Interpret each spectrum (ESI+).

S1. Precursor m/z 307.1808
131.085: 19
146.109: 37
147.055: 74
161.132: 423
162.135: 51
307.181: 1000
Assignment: Fenazaquin, C20H22N2O, [M+H]+, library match (level 2). SMILES CC(C)(C)c1ccc(CCOc2ncnc3ccccc23)cc1. Retention time: 8.3 min.

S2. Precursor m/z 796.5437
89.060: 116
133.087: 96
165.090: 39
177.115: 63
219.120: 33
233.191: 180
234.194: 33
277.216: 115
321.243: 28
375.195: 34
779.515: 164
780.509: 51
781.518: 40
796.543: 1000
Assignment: Ion formula C40H78NO14+; adduct and structure open. Retention time: 11.6 min.

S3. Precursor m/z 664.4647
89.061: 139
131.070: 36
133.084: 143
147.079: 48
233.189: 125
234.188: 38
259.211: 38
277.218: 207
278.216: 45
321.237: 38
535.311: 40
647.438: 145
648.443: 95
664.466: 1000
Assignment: C34H66NO11+; most likely C34H62O11 as [M+NH4]+. No structure assigned. Retention time: 9.8 min.
Structure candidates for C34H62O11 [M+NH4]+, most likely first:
- Oxtoxynol-10, CC(C)(C)CC(C)(C)c1ccc(OCCOCCOCCOCCOCCOCCOCCOCCOCCOCCO)cc1: 0.57
- CCCCCCCCc1ccc(OCCOCCOCCOCCOCCOCCOCCOCCOCCOCCO)cc1: 0.06
- CCCCCC(C)(C)c1ccc(OCCOCCOCCOCCOCCOCCOCCOCCOCCOCCO)cc1: 0.04
- CC(C)(C)c1ccc(OCCOCCOCCOCCOCCOCCOCCOCCOCCOCCO)c(C(C)(C)C)c1: 0.03
- none of these: 0.30

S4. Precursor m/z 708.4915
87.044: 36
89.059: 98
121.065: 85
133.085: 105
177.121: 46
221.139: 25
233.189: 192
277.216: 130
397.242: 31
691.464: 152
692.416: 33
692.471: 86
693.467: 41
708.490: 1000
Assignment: C36H70NO12+; most likely C36H66O12 as [M+NH4]+. No structure assigned. Retention time: 9.8 min.
Structure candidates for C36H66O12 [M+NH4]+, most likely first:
- Octoxynol-11, CC(C)(C)CC(C)(C)c1ccc(OCCOCCOCCOCCOCCOCCOCCOCCOCCOCCOCCO)cc1: 0.51
- CCCCCCCCc1ccc(OCCOCCOCCOCCOCCOCCOCCOCCOCCOCCOCCO)cc1: 0.11
- none of these: 0.38

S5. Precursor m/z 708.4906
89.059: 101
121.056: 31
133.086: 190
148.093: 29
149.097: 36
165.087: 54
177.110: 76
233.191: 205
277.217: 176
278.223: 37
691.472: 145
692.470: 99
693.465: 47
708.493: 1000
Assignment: Ion formula C36H70NO12+; adduct and structure open. Retention time: 9.8 min.

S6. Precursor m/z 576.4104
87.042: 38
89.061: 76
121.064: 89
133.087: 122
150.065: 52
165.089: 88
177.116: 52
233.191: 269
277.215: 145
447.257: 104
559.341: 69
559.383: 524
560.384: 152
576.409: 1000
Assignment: Ion formula C30H58NO9+; adduct and structure open. Likely class: Benzene and substituted derivatives. Retention time: 8.6 min.

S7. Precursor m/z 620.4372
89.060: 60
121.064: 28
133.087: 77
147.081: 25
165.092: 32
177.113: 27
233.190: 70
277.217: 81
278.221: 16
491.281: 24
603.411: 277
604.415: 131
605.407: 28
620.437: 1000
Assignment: Ion formula C32H62NO10+; adduct and structure open. Likely class: Benzene and substituted derivatives. Retention time: 9.2 min.

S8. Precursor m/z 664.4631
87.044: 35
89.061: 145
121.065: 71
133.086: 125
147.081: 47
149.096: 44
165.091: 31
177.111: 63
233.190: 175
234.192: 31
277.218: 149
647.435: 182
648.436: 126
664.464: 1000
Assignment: Ion formula C34H66NO11+; adduct and structure open. Likely class: Benzene and substituted derivatives. Retention time: 11.4 min.

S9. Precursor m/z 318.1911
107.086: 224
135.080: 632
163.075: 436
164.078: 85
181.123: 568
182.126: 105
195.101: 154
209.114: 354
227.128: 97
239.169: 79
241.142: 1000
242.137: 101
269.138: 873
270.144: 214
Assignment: C15H28NO6+; most likely C15H24O6 as [M+NH4]+. No structure assigned. Retention time: 5.7 min.

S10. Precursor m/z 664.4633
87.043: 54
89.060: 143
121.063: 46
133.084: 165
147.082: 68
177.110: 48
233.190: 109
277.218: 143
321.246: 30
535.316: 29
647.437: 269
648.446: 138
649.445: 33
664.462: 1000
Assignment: C34H66NO11+; most likely C34H62O11 as [M+NH4]+. No structure assigned. Likely class: Benzene and substituted derivatives. Retention time: 10.3 min.
Structure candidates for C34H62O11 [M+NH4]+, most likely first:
- Oxtoxynol-10, CC(C)(C)CC(C)(C)c1ccc(OCCOCCOCCOCCOCCOCCOCCOCCOCCOCCO)cc1: 0.58
- CCCCCCCCc1ccc(OCCOCCOCCOCCOCCOCCOCCOCCOCCOCCO)cc1: 0.06
- CCCCCC(C)(C)c1ccc(OCCOCCOCCOCCOCCOCCOCCOCCOCCOCCO)cc1: 0.04
- CC(C)(C)c1ccc(OCCOCCOCCOCCOCCOCCOCCOCCOCCOCCO)c(C(C)(C)C)c1: 0.03
- none of these: 0.29

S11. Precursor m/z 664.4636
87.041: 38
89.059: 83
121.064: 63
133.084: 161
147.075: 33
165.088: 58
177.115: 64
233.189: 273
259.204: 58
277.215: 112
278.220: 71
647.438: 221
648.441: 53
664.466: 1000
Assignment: Ion formula C34H66NO11+; adduct and structure open. Likely class: Benzene and substituted derivatives. Retention time: 8.1 min.

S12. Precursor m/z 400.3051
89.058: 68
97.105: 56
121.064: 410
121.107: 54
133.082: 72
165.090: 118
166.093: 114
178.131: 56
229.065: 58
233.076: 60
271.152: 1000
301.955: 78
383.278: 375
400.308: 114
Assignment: Ion formula C22H42NO5+; adduct and structure open. Retention time: 7.8 min.

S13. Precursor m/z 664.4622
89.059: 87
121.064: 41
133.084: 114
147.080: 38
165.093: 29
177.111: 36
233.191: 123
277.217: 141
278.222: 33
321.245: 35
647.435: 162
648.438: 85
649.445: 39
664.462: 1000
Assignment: Ion formula C34H66NO11+; adduct and structure open. Retention time: 10.9 min.

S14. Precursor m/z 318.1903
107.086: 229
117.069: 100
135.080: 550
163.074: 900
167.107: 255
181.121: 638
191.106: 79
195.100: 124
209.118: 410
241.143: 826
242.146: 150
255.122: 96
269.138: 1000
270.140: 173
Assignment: C15H28NO6+; most likely C15H24O6 as [M+NH4]+. No structure assigned. Retention time: 5.8 min.

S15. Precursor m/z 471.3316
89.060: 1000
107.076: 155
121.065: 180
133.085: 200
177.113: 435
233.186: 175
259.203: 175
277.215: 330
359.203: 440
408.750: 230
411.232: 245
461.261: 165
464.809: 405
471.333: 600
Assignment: Ion formula C26H47O7+; adduct and structure open. This ion alone may not settle the call. Retention time: 11.7 min.

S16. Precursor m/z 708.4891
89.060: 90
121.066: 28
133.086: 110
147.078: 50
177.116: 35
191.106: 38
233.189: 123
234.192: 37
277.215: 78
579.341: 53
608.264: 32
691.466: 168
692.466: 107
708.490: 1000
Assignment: Ion formula C36H70NO12+; adduct and structure open. Retention time: 8.7 min.

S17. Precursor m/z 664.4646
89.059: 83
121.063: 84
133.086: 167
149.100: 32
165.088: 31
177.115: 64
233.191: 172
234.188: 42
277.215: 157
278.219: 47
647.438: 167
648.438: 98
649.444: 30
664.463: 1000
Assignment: Ion formula C34H66NO11+; adduct and structure open. Likely class: Benzene and substituted derivatives. Retention time: 9.7 min.

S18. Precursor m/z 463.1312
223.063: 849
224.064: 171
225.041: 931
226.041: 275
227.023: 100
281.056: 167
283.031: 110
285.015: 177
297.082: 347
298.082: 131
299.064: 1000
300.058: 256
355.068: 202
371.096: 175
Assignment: Ion formula C23H22F3N2O3S+; adduct and structure open. Retention time: 9.2 min.

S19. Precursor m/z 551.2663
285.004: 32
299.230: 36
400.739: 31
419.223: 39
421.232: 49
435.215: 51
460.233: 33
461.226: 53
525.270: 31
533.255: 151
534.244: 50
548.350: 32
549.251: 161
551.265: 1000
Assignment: Ion C21H40ClN8O7+; neutral C21H39ClN8O7, RDBE 6; structure open. Retention time: 9.1 min.

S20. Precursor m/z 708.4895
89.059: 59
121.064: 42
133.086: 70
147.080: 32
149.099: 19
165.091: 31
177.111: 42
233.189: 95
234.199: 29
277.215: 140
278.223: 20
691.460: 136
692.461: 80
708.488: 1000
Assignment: Ion formula C36H70NO12+; adduct and structure open. Retention time: 10.4 min.

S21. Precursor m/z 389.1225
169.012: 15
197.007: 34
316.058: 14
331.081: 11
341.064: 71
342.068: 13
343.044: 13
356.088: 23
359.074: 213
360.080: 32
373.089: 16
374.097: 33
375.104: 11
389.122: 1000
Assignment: [M+H]+ of 5-Demethylnobiletin (C20H20O8); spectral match. c1(=O)cc(-c2ccc(OC)c(OC)c2)oc2c(OC)c(OC)c(OC)c(O)c12. (Phenylpropanoids and polyketides / Flavonoids). Retention time: 6.0 min.

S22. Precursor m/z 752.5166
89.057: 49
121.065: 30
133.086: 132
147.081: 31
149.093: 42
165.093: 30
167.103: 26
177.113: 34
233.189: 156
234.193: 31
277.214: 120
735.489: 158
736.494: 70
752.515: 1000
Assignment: Ion formula C38H74NO13+; adduct and structure open. Retention time: 12.6 min.

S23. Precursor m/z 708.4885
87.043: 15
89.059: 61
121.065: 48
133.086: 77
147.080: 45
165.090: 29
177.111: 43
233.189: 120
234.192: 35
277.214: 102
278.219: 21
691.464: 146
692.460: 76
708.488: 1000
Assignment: Ion formula C36H70NO12+; adduct and structure open. Retention time: 7.6 min.

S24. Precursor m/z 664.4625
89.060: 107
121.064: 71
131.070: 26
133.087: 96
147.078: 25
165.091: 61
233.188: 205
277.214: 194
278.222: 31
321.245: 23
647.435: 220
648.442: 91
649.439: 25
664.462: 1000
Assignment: Ion formula C34H66NO11+; adduct and structure open. Likely class: Benzene and substituted derivatives. Retention time: 10.9 min.

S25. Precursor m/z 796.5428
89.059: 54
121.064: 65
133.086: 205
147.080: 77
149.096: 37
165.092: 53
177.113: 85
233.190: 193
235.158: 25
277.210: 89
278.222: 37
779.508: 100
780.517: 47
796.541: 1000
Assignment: Ion formula C40H78NO14+; adduct and structure open. Retention time: 11.0 min.

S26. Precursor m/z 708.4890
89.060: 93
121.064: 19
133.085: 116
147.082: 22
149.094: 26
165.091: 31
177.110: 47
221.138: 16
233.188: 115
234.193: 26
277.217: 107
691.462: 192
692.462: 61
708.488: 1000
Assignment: Ion formula C36H70NO12+; adduct and structure open. Retention time: 12.0 min.

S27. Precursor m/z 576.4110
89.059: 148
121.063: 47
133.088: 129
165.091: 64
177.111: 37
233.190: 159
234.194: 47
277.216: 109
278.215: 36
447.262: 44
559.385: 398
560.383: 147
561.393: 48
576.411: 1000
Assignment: Ion formula C30H58NO9+; adduct and structure open. Likely class: Benzene and substituted derivatives. Retention time: 9.7 min.

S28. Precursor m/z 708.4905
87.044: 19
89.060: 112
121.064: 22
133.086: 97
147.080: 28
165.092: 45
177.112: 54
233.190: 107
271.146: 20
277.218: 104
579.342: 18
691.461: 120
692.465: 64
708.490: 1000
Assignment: C36H70NO12+; most likely C36H66O12 as [M+NH4]+. No structure assigned. Retention time: 10.3 min.
Structure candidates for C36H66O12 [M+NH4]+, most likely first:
- Octoxynol-11, CC(C)(C)CC(C)(C)c1ccc(OCCOCCOCCOCCOCCOCCOCCOCCOCCOCCOCCO)cc1: 0.51
- CCCCCCCCc1ccc(OCCOCCOCCOCCOCCOCCOCCOCCOCCOCCOCCO)cc1: 0.11
- none of these: 0.38

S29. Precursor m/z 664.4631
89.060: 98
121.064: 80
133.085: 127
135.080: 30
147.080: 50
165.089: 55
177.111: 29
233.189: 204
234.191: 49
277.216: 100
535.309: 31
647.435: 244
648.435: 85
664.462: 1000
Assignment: Ion formula C34H66NO11+; adduct and structure open. Retention time: 10.9 min.

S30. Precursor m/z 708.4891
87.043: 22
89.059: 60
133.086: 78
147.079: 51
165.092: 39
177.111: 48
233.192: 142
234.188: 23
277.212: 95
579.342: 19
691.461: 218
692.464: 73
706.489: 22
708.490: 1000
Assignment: C36H70NO12+; most likely C36H66O12 as [M+NH4]+. No structure assigned. Retention time: 10.9 min.
Structure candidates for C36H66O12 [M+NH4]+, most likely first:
- Octoxynol-11, CC(C)(C)CC(C)(C)c1ccc(OCCOCCOCCOCCOCCOCCOCCOCCOCCOCCOCCO)cc1: 0.51
- CCCCCCCCc1ccc(OCCOCCOCCOCCOCCOCCOCCOCCOCCOCCOCCO)cc1: 0.11
- none of these: 0.38

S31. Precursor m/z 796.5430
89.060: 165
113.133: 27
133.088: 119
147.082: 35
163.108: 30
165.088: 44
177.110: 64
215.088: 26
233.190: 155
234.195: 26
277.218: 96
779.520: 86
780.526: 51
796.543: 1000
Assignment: Ion formula C40H78NO14+; adduct and structure open. Retention time: 7.6 min.

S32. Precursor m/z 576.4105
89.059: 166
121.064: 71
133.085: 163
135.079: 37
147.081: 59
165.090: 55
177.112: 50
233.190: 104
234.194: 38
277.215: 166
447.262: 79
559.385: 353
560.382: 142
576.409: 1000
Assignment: Ion formula C30H58NO9+; adduct and structure open. Likely class: Benzene and substituted derivatives. Retention time: 8.7 min.

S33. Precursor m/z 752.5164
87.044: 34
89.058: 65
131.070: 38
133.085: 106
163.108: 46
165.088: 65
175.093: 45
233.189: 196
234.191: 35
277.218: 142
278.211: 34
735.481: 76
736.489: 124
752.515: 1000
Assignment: Ion formula C38H74NO13+; adduct and structure open. Retention time: 10.4 min.

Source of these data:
Sample origin: Citrus sinensis
Mass spectrometer: maXis 4G
Study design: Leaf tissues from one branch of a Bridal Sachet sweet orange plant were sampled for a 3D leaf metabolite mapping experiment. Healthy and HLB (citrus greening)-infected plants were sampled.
Extract: ethanol (100%)
Material: leaf
Title: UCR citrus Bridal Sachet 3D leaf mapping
Keywords: citrus, orange, HLB, greening, leaf
